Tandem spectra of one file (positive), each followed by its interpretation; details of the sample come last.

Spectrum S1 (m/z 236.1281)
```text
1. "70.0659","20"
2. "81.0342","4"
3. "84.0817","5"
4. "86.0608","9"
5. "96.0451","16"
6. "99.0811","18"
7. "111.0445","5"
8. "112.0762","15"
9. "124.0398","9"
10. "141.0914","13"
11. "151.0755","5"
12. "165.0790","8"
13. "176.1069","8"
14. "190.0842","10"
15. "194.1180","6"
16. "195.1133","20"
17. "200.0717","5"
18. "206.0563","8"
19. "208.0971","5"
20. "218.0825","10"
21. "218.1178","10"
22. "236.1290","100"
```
The ion is C13H18NO3+. Elutes at 376 s.
Peak assignments: 70.0659 C4H8N+ (loss of C9H10O3) | 81.0342 C5H5O+ (loss of C8H13NO2) | 84.0817 C5H10N+ (loss of C8H8O3) | 86.0608 C4H8NO+ (loss of C9H10O2) | 96.0451 C5H6NO+ (loss of C8H12O2) | 99.0811 C6H11O+ (loss of C7H7NO2) | 111.0445 C6H7O2+ (loss of C7H11NO) | 112.0762 C6H10NO+ (loss of C7H8O2) | 124.0398 C6H6NO2+ (loss of C7H12O) | 141.0914 C8H13O2+ (loss of C5H5NO) | 151.0755 C9H11O2+ (loss of C4H7NO) | 165.0790 C9H11NO2+• | 176.1069 C11H14NO+ (loss of C2H4O2) | 194.1180 C11H16NO2+ (loss of C2H2O) | 208.0971 C11H14NO3+ (loss of C2H4) | 218.1178 C13H16NO2+ (loss of H2O) | 236.1290 precursor

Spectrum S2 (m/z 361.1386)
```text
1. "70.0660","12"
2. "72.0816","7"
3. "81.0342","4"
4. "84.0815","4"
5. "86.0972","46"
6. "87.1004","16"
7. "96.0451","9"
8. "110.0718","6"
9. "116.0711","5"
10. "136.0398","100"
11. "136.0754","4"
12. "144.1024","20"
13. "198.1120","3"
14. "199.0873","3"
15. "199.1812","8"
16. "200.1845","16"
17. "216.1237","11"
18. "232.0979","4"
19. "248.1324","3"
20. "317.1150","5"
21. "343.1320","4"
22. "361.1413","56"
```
Ion formula probably C18H21N2O6+. Elutes at 377 s.
Peak assignments: 70.0660 C4H8N+ | 72.0816 C4H10N+ | 81.0342 C5H5O+ | 86.0972 C5H12N+ | 96.0451 C5H6NO+ | 116.0711 C5H10NO2+ | 136.0398 C7H6NO2+ | 136.0754 C8H10NO+ | 144.1024 C7H14NO2+ | 232.0979 C13H14NO3+ (loss of C5H7NO3) | 317.1150 C16H17N2O5+ (loss of C2H4O) | 361.1413 precursor

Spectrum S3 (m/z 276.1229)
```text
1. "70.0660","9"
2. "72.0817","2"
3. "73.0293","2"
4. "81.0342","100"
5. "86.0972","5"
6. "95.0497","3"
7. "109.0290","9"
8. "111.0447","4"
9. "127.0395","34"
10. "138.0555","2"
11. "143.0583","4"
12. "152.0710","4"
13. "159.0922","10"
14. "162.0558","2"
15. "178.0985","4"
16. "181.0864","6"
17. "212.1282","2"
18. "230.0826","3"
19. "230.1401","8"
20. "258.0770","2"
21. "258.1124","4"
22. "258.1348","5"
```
Ion formula probably C15H18NO4+. Elutes at 377 s.
Peak assignments: 70.0660 C4H8N+ | 81.0342 C5H5O+ (loss of C10H13NO3) | 86.0972 C5H12N+ (loss of C10H6O4) | 109.0290 C6H5O2+ (loss of C9H13NO2) | 127.0395 C6H7O3+ (loss of C9H11NO) | 181.0864 C10H13O3+ (loss of C5H5NO)

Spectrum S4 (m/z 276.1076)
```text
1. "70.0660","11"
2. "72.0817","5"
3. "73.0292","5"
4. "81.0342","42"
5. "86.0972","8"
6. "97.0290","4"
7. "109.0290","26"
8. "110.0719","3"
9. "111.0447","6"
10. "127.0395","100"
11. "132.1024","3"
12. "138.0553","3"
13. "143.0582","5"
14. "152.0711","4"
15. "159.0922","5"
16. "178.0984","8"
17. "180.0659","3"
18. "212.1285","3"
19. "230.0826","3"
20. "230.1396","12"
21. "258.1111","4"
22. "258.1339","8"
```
The ion is C11H18NO7+. Elutes at 376 s.
Peak assignments: 73.0292 C3H5O2+ | 81.0342 C5H5O+ (loss of C6H13NO6) | 109.0290 C6H5O2+ (loss of C5H13NO5) | 111.0447 C6H7O2+ (loss of C5H11NO5) | 127.0395 C6H7O3+ (loss of C5H11NO4) | 152.0711 C8H10NO2+ (loss of C3H8O5)

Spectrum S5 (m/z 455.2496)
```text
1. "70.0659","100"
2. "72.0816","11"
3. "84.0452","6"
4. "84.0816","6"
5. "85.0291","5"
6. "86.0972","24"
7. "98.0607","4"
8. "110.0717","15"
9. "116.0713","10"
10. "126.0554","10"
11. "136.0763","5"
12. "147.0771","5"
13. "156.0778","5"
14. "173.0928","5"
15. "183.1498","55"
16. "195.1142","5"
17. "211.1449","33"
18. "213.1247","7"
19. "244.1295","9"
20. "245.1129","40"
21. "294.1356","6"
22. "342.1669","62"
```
Ion C21H35N4O7+, likely [M+H]+ of C21H34N4O7; structure open. Likely class: Polypeptides. Elutes at 377 s.
Peak assignments: 70.0659 C4H8N+ | 72.0816 C4H10N+ | 84.0452 C4H6NO+ | 84.0816 C5H10N+ | 85.0291 C4H5O2+ | 86.0972 C5H12N+ | 98.0607 C5H8NO+ | 110.0717 C5H8N3+ | 116.0713 C5H10NO2+ | 126.0554 C6H8NO2+ | 136.0763 C8H10NO+ | 147.0771 C5H11N2O3+ | 156.0778 C6H10N3O2+ | 173.0928 C7H13N2O3+ | 183.1498 C10H19N2O+ | 195.1142 C10H15N2O2+ | 211.1449 C11H19N2O2+ | 213.1247 C10H17N2O3+ | 244.1295 C10H18N3O4+ | 294.1356 C15H20NO5+ (loss of C6H15N3O2) | 342.1669 C15H24N3O6+ (loss of C6H11NO)

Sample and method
Source given for the study: cereal vinegar sediment (food)
Instrument: Q Exactive HF-X
Study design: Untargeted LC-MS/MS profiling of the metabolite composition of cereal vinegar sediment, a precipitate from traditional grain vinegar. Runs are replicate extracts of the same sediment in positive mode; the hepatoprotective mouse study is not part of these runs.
Run details: method: positive mode, HSS T3, Q Exactive HF-X; extract: 80% methanol; material: cereal vinegar sediment
Title: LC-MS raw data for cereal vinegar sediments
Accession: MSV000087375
